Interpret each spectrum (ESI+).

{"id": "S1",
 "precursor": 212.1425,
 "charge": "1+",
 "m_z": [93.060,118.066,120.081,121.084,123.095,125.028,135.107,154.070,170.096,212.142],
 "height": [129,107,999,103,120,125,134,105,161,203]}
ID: Likely formula C15H17N ([M+H]+, ion C15H18N+). RT 442 s.
Annotated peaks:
- 120.081 = C8H10N+ (loss of C7H8)
- 170.096 = C12H12N+ (loss of C3H6)
- 212.142 = precursor
Structure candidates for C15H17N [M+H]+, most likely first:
- 20% N-phenyl-4-propan-2-ylaniline, CC(C)c1ccc(Nc2ccccc2)cc1
- 80% something else

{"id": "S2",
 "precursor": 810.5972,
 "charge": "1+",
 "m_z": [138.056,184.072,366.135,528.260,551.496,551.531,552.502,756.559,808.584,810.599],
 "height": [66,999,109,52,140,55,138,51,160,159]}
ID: Fragments are those of a phosphatidylcholine. Mass fits PC 38:4, C46H84NO8P, as [M+H]+. Sum composition; the individual chains are not resolved. RT 471 s.
Annotated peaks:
- 366.135 = C22H23O3P+•
- 810.599 = precursor

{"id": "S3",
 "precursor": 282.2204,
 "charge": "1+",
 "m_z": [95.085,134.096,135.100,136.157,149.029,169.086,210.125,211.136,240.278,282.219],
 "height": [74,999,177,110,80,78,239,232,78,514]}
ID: Likely formula C20H27N ([M+H]+, ion C20H28N+). Class: Benzene and substituted derivatives. RT 514 s.
Annotated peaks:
- 95.085 = C7H11+
- 134.096 = C9H12N+
- 211.136 = C15H17N+•
- 282.219 = precursor
Structure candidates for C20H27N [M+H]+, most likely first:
- 21% DBDPA, CC(C)(C)c1ccc(Nc2ccc(C(C)(C)C)cc2)cc1
- 17% N-phenyl-4-(2,4,4-trimethylpentan-2-yl)aniline, CC(C)(C)CC(C)(C)c1ccc(Nc2ccccc2)cc1
- 62% something else

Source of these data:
Mass spectrometer: maXis
This injection: run type: blank
Title: WinCF pH Experiment Dec 2015
MassIVE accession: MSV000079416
